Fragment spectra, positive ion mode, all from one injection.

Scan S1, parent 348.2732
103.038: 100% = C4H7O3+
104.070: 14% = C4H10NO2+
180.086: 6% = C6H14NO5+
300.253: 19% = C17H34NO3+
348.273: 97% = precursor
Identity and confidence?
Ion formula probably C18H38NO5+. Retention 5.6 min.

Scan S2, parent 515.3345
113.059: 35% = C6H9O2+
147.080: 46% = C10H11O+
163.075: 47% = C10H11O2+
209.080: 31% = C11H13O4+
221.080: 29% = C12H13O4+
247.096: 33% = C14H15O4+
277.143: 100% = C16H21O4+
287.127: 92% = C17H19O4+
289.142: 22% = C17H21O4+
305.138: 53% = C17H21O5+
333.205: 21% = C20H29O4+
339.194: 28% = C22H27O3+
385.272: 19% = C25H37O3+
395.257: 37% = C26H35O3+
413.267: 24% = C26H37O4+
461.305: 24% = C31H41O3+
479.315: 61% = C31H43O4+
497.327: 29% = C31H45O5+
Annotation?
The ion is C31H47O6+. Retention 6.7 min.

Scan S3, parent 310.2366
109.101: 9% = C8H13+
121.101: 7% = C9H13+
127.111: 26% = C8H15O+
131.085: 7% = C10H11+
147.117: 10% = C11H15+
149.096: 32% = C10H13O+
156.101: 8% = C8H14NO2+
163.111: 9% = C11H15O+
166.122: 8% = C10H16NO+
179.143: 17% = C12H19O+
183.138: 7% = C11H19O2+
209.116: 7% = C12H17O3+
229.194: 10% = C17H25+
247.205: 100% = C17H27O+
275.200: 85% = C18H27O2+
292.226: 16% = C18H30NO2+
293.210: 83% = C18H29O3+
310.234: 8% = precursor
Best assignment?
The ion is C18H32NO3+. Retention 4.7 min.

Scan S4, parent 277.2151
95.049: 4% = C6H7O+
95.085: 4% = C7H11+
109.101: 5% = C8H13+
121.101: 4% = C9H13+
133.101: 4% = C10H13+
135.116: 5% = C10H15+
147.117: 3% = C11H15+
149.023: 4%
149.132: 5% = C11H17+
151.111: 6% = C10H15O+
165.127: 7% = C11H17O+
179.143: 16% = C12H19O+
221.081: 6%
231.210: 4% = C17H27+
249.221: 3% = C17H29O+
259.205: 10% = C18H27O+
260.209: 4%
277.215: 100% = precursor
Which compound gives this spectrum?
The ion is C18H29O2+. Another ion of the same compound would help confirm this. Retention 4.1 min.

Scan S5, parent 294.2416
99.080: 11% = C6H11O+
121.101: 7% = C9H13+
133.101: 6% = C10H13+
135.116: 10% = C10H15+
149.132: 5% = C11H17+
151.111: 11% = C10H15O+
161.132: 14% = C12H17+
163.111: 7% = C11H15O+
175.148: 5% = C13H19+
179.143: 41% = C12H19O+
196.169: 24% = C12H22NO+
231.210: 5% = C17H27+
241.195: 10% = C18H25+
249.221: 5% = C17H29O+
259.205: 25% = C18H27O+
276.232: 8% = C18H30NO+
277.215: 100% = C18H29O2+
294.241: 74% = precursor
What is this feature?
The ion is C18H32NO2+. Retention 5.1 min.

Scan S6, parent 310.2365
95.085: 8% = C7H11+
107.085: 8% = C8H11+
109.101: 9% = C8H13+
113.096: 15% = C7H13O+
133.101: 9% = C10H13+
135.116: 8% = C10H15+
149.095: 9% = C10H13O+
163.111: 20% = C11H15O+
165.127: 13% = C11H17O+
181.122: 9% = C11H17O2+
223.132: 15% = C13H19O3+
247.205: 50% = C17H27O+
251.095: 16%
265.216: 16% = C17H29O2+
269.105: 10%
275.200: 58% = C18H27O2+
293.210: 100% = C18H29O3+
296.031: 8%
Identity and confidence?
The ion is C18H32NO3+. Retention 4.4 min.

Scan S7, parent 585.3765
133.101: 13% = C10H13+
151.111: 13% = C10H15O+
275.127: 27% = C16H19O4+
277.143: 27% = C16H21O4+
293.138: 100% = C16H21O5+
301.142: 13% = C18H21O4+
343.190: 17% = C21H27O4+
345.170: 14% = C20H25O5+
347.185: 16% = C20H27O5+
355.190: 26% = C22H27O4+
357.169: 21% = C21H25O5+
359.184: 13% = C21H27O5+
373.200: 32% = C22H29O5+
375.179: 36% = C21H27O6+
393.190: 64% = C21H29O7+
413.231: 28% = C25H33O5+
431.242: 36% = C25H35O6+
499.305: 26% = C30H43O6+
Identity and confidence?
Ion C35H53O7+, likely [M+H]+ of C35H52O7; structure open. Retention 6.5 min.

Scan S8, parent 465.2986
133.101: 12% = C10H13+
135.116: 24% = C10H15+
149.132: 12% = C11H17+
273.147: 7% = C17H21O3+
325.179: 8% = C21H25O3+
325.251: 13% = C23H33O+
335.236: 8% = C24H31O+
343.189: 26% = C21H27O4+
377.245: 12% = C26H33O2+
391.226: 9% = C26H31O3+
395.257: 22% = C26H35O3+
405.242: 15% = C27H33O3+
409.236: 9% = C26H33O4+
419.293: 8% = C29H39O2+
429.278: 14% = C30H37O2+
437.304: 10% = C29H41O3+
447.288: 70% = C30H39O3+
465.299: 100% = precursor
What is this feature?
The ion is C30H41O4+. Retention 3.9 min.

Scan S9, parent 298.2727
95.085: 46% = C7H11+
97.101: 52% = C7H13+
109.101: 38% = C8H13+
111.116: 37% = C8H15+
123.116: 37% = C9H15+
133.101: 23% = C10H13+
137.132: 26% = C10H17+
141.127: 40% = C9H17O+
147.117: 23% = C11H15+
155.143: 61% = C10H19O+
161.132: 23% = C12H17+
165.127: 23%
179.143: 22%
245.226: 88% = C18H29+
253.252: 65% = C17H33O+
263.236: 83% = C18H31O+
281.247: 100% = C18H33O2+
298.273: 54% = precursor
Which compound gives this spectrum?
The ion is C18H36NO2+. Retention 5.1 min.

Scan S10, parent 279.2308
93.069: 2% = C7H9+
95.085: 10% = C7H11+
107.085: 2% = C8H11+
109.101: 11% = C8H13+
119.085: 3% = C9H11+
121.101: 3% = C9H13+
123.116: 5% = C9H15+
127.111: 13% = C8H15O+
135.117: 7% = C10H15+
137.096: 2% = C9H13O+
137.132: 2% = C10H17+
149.132: 2% = C11H17+
153.127: 2% = C10H17O+
169.122: 3% = C10H17O2+
179.143: 4% = C12H19O+
243.210: 2% = C18H27+
261.221: 7% = C18H29O+
279.231: 100% = precursor
What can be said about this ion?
The ion is C18H31O2+. Likely class: Fatty Acyls. Retention 5.8 min.

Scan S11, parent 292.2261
107.085: 6% = C8H11+
126.091: 7% = C7H12NO+
127.111: 11% = C8H15O+
139.075: 9% = C8H11O2+
149.096: 38% = C10H13O+
156.102: 16% = C8H14NO2+
163.111: 8% = C11H15O+
166.122: 11% = C10H16NO+
177.127: 10% = C12H17O+
179.143: 33% = C12H19O+
191.106: 6% = C12H15O2+
229.194: 7% = C17H25+
233.189: 14% = C16H25O+
247.205: 28% = C17H27O+
257.189: 10% = C18H25O+
274.215: 5% = C18H28NO+
275.200: 100% = C18H27O2+
292.226: 47% = precursor
What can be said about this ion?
The ion is C18H30NO2+. Retention 5.0 min.

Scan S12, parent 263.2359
95.085: 9% = C7H11+
107.085: 2% = C8H11+
109.101: 10% = C8H13+
121.101: 4% = C9H13+
123.117: 7% = C9H15+
133.101: 3% = C10H13+
135.117: 3% = C10H15+
137.132: 3% = C10H17+
147.117: 3% = C11H15+
149.132: 4% = C11H17+
151.148: 3% = C11H19+
161.132: 3% = C12H17+
163.148: 4% = C12H19+
165.164: 3% = C12H21+
175.148: 3% = C13H19+
189.163: 2% = C14H21+
245.226: 21% = C18H29+
263.236: 100% = precursor
What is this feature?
The ion is C18H31O+. Likely class: Fatty Acyls. Retention 5.8 min.

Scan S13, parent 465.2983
121.101: 7% = C9H13+
133.101: 17% = C10H13+
135.116: 21% = C10H15+
149.132: 11% = C11H17+
325.179: 7% = C21H25O3+
325.252: 12% = C23H33O+
335.235: 8% = C24H31O+
343.190: 23% = C21H27O4+
377.245: 11% = C26H33O2+
391.226: 10% = C26H31O3+
395.257: 22% = C26H35O3+
405.241: 14% = C27H33O3+
409.236: 11% = C26H33O4+
419.294: 7% = C29H39O2+
429.278: 13% = C30H37O2+
437.304: 9% = C29H41O3+
447.289: 65% = C30H39O3+
465.299: 100% = precursor
Best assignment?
The ion is C30H41O4+. Retention 5.4 min.

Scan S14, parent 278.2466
95.085: 14% = C7H11+
109.101: 14% = C8H13+
121.101: 8% = C9H13+
123.116: 13% = C9H15+
135.116: 10% = C10H15+
137.132: 11% = C10H17+
149.132: 13% = C11H17+
151.148: 6% = C11H19+
161.132: 6% = C12H17+
163.148: 15% = C12H19+
173.132: 9%
177.163: 13% = C13H21+
187.148: 6%
219.210: 6% = C16H27+
233.226: 7% = C17H29+
243.210: 44% = C18H27+
261.221: 96% = C18H29O+
278.247: 100% = precursor
What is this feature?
The ion is C18H32NO+. Retention 5.1 min.

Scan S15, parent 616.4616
99.080: 5% = C6H11O+
115.075: 20% = C6H11O2+
117.091: 100% = C6H13O2+
175.132: 46% = C9H19O3+
233.174: 13% = C12H25O4+
What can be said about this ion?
PPG (10), CC(O)COC(C)COC(C)COC(C)COC(C)COC(C)COC(C)COC(C)COC(C)COC(C)CO or a close isomer (C30H62O11, [M+NH4]+). Retention 4.1 min.
Candidates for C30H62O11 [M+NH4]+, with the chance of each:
0.47 PPG (10), CC(O)COC(C)COC(C)COC(C)COC(C)COC(C)COC(C)COC(C)COC(C)COC(C)CO
0.10 CC(O)COC(C)COC(C)COC(C)COC(C)COCC(C)OCC(C)OCC(C)OCC(C)OCC(C)O
0.43 none of these

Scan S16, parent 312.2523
109.101: 7% = C8H13+
121.101: 4% = C9H13+
123.117: 4% = C9H15+
133.101: 5% = C10H13+
135.116: 4% = C10H15+
141.127: 5% = C9H17O+
165.127: 6% = C11H17O+
169.122: 10% = C10H17O2+
170.117: 4% = C9H16NO2+
195.138: 5% = C12H19O2+
196.141: 4%
249.220: 5% = C17H29O+
259.205: 7% = C18H27O+
276.204: 5%
277.216: 100% = C18H29O2+
294.242: 24% = C18H32NO2+
295.227: 70% = C18H31O3+
What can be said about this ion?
The ion is C18H34NO3+. Retention 3.9 min.

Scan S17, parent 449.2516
113.059: 22% = C6H9O2+
195.065: 13% = C10H11O4+
233.117: 21% = C14H17O3+
251.127: 19% = C14H19O4+
275.127: 18% = C16H19O4+
283.168: 18% = C19H23O2+
293.137: 21% = C16H21O5+
301.179: 36% = C19H25O3+
319.190: 18% = C19H27O4+
343.190: 26% = C21H27O4+
345.169: 24% = C20H25O5+
361.199: 17% = C21H29O5+
362.172: 13% = C20H26O6+•
363.179: 16% = C20H27O6+
393.132: 13%
413.231: 30% = C25H33O5+
431.241: 52% = C25H35O6+
449.252: 100% = precursor
Which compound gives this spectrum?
The ion is C25H37O7+. Retention 4.5 min.

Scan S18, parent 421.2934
301.215: 7% = C20H29O2+
385.273: 14% = C25H37O3+
403.283: 100% = C25H39O4+
421.292: 55% = precursor
Which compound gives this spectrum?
The ion is C25H41O5+. Retention 4.0 min.

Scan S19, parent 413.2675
149.132: 6% = C11H17+
187.148: 4% = C14H19+
251.164: 5% = C15H23O3+
259.205: 6% = C18H27O+
273.148: 9% = C17H21O3+
311.200: 10% = C21H27O2+
315.158: 7% = C19H23O4+
327.195: 7% = C21H27O3+
329.210: 23% = C21H29O3+
339.194: 14% = C22H27O3+
345.205: 5% = C21H29O4+
353.210: 12% = C23H29O3+
357.205: 34% = C22H29O4+
367.261: 5% = C25H35O2+
377.246: 9% = C26H33O2+
385.273: 6% = C25H37O3+
395.257: 100% = C26H35O3+
413.267: 97% = precursor
Annotation?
The ion is C26H37O4+. Retention 3.9 min.

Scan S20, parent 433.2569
221.080: 9% = C12H13O4+
275.127: 6% = C16H19O4+
277.142: 15% = C16H21O4+
279.122: 20% = C15H19O5+
297.132: 25% = C15H21O6+
301.179: 5% = C19H25O3+
309.184: 5%
311.164: 6%
327.195: 18% = C21H27O3+
329.174: 15% = C20H25O4+
345.205: 24% = C21H29O4+
347.184: 19% = C20H27O5+
365.194: 7% = C20H29O6+
369.241: 5% = C24H33O3+
379.226: 10% = C25H31O3+
397.236: 21% = C25H33O4+
415.247: 42% = C25H35O5+
433.257: 100% = precursor
Which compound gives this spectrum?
The ion is C25H37O6+. Retention 4.5 min.

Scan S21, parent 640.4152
186.148: 13% = C10H20NO2+
196.133: 100% = C11H18NO2+
214.143: 59% = C11H20NO3+
314.195: 27% = C16H28NO5+
414.249: 7% = C21H36NO7+
427.279: 14% = C22H39N2O6+
527.332: 10% = C27H47N2O8+
Identity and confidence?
C33H57N3O9, seen as [M+H]+. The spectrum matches Enniatin B, CC(C)C1OC(=O)C(C(C)C)N(C)C(=O)C(C(C)C)OC(=O)C(C(C)C)N(C)C(=O)C(C(C)C)OC(=O)C(C(C)C)N(C)C1=O (MSI level 2). (Organic acids and derivatives / Peptidomimetics). Retention 6.1 min.

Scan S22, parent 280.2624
95.085: 17% = C7H11+
97.101: 8% = C7H13+
109.101: 18% = C8H13+
114.091: 8% = C6H12NO+
121.101: 8% = C9H13+
123.116: 13% = C9H15+
133.101: 9% = C10H13+
135.116: 10% = C10H15+
147.117: 9% = C11H15+
149.132: 10% = C11H17+
161.132: 10%
163.148: 9% = C12H19+
165.163: 9% = C12H21+
175.148: 8%
179.179: 9% = C13H23+
245.226: 70% = C18H29+
263.236: 89% = C18H31O+
280.262: 100% = precursor
Annotation?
The ion is C18H34NO+. Retention 6.4 min.

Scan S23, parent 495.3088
121.101: 9% = C9H13+
133.101: 18% = C10H13+
135.116: 22% = C10H15+
323.236: 9% = C23H31O+
325.179: 10% = C21H25O3+
341.174: 13% = C21H25O4+
343.189: 14% = C21H27O4+
375.230: 11% = C26H31O2+
391.226: 9% = C26H31O3+
393.241: 36% = C26H33O3+
409.236: 14% = C26H33O4+
411.252: 25% = C26H35O4+
421.236: 13% = C27H33O4+
439.204: 11%
449.305: 10% = C30H41O3+
459.289: 42% = C31H39O3+
477.300: 90% = C31H41O4+
495.311: 100% = precursor
Identity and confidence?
Ion formula probably C31H43O5+. Another ion of the same compound would help confirm this. Retention 4.0 min.

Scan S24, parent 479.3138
109.101: 22% = C8H13+
135.117: 11% = C10H15+
325.252: 5% = C23H33O+
327.195: 5% = C21H27O3+
335.235: 7% = C24H31O+
339.194: 5% = C22H27O3+
343.190: 8% = C21H27O4+
357.205: 6% = C22H29O4+
377.246: 10% = C26H33O2+
395.257: 13% = C26H35O3+
405.242: 8% = C27H33O3+
411.252: 8% = C26H35O4+
419.257: 6% = C28H35O3+
423.251: 9% = C27H35O4+
433.309: 10% = C30H41O2+
443.293: 7% = C31H39O2+
461.304: 53% = C31H41O3+
479.315: 100% = precursor
What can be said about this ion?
Ion formula probably C31H43O4+. Another ion of the same compound would help confirm this. Retention 5.5 min.

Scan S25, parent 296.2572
95.085: 22% = C7H11+
107.085: 13% = C8H11+
109.101: 29% = C8H13+
119.085: 10% = C9H11+
121.101: 26% = C9H13+
123.117: 12% = C9H15+
127.111: 55% = C8H15O+
135.117: 47% = C10H15+
137.132: 13% = C10H17+
149.132: 20% = C11H17+
153.127: 16% = C10H17O+
167.143: 21% = C11H19O+
169.122: 27% = C10H17O2+
233.226: 65% = C17H29+
243.210: 22% = C18H27+
261.221: 50% = C18H29O+
279.231: 100% = C18H31O2+
296.258: 29% = precursor
Annotation?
The ion is C18H34NO2+. Retention 6.4 min.

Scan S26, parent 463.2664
113.059: 21% = C6H9O2+
209.080: 14% = C11H13O4+
247.132: 20% = C15H19O3+
259.132: 13% = C16H19O3+
265.143: 19% = C15H21O4+
289.143: 14% = C17H21O4+
304.130: 16% = C17H20O5+•
307.152: 22% = C17H23O5+
315.194: 34% = C20H27O3+
333.204: 17% = C20H29O4+
343.190: 19% = C21H27O4+
357.204: 12% = C22H29O4+
359.184: 24% = C21H27O5+
361.200: 17% = C21H29O5+
376.187: 17% = C21H28O6+•
427.246: 33% = C26H35O5+
445.257: 45% = C26H37O6+
463.268: 100% = precursor
Annotation?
The ion is C26H39O7+. Retention 4.9 min.

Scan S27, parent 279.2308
95.085: 7% = C7H11+
109.101: 11% = C8H13+
119.085: 2% = C9H11+
121.101: 2% = C9H13+
123.116: 6% = C9H15+
127.111: 15% = C8H15O+
135.116: 7% = C10H15+
137.096: 2% = C9H13O+
137.132: 3% = C10H17+
149.132: 2% = C11H17+
153.127: 3% = C10H17O+
167.143: 3% = C11H19O+
169.122: 3% = C10H17O2+
179.143: 2% = C12H19O+
233.226: 3% = C17H29+
243.210: 3% = C18H27+
261.221: 10% = C18H29O+
279.231: 100% = precursor
Best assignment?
The ion is C18H31O2+. Likely class: Fatty Acyls. Retention 6.4 min.

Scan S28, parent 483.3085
91.054: 6% = C7H7+
109.101: 10% = C8H13+
123.116: 6% = C9H15+
131.085: 100% = C10H11+
133.101: 59% = C10H13+
135.117: 13% = C10H15+
147.080: 16% = C10H11O+
170.117: 7%
225.075: 8% = C11H13O5+
329.173: 7% = C20H25O4+
341.174: 7% = C21H25O4+
377.244: 5%
391.227: 5%
395.257: 9% = C26H35O3+
397.237: 9% = C25H33O4+
447.288: 17% = C30H39O3+
465.299: 31% = C30H41O4+
483.310: 24% = precursor
What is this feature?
The ion is C30H43O5+. Retention 5.4 min.

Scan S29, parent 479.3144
121.101: 9% = C9H13+
133.101: 15% = C10H13+
135.116: 29% = C10H15+
149.132: 15% = C11H17+
273.147: 8% = C17H21O3+
325.251: 11% = C23H33O+
335.235: 9% = C24H31O+
339.194: 12% = C22H27O3+
357.205: 30% = C22H29O4+
377.245: 16% = C26H33O2+
395.257: 28% = C26H35O3+
405.241: 12% = C27H33O3+
419.257: 18% = C28H35O3+
423.252: 10% = C27H35O4+
443.293: 12% = C31H39O2+
451.320: 11% = C30H43O3+
461.304: 80% = C31H41O3+
479.314: 100% = precursor
Identity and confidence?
The ion is C31H43O4+. Another ion of the same compound would help confirm this. Retention 4.1 min.

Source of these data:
Source given for the study: soil microbial community
Acquired on: LTQ Orbitrap Velos Pro
Method: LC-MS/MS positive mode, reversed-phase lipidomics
Material: arid grassland soil
Treatment: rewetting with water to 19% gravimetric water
Time: 20 min after wet-up
Project: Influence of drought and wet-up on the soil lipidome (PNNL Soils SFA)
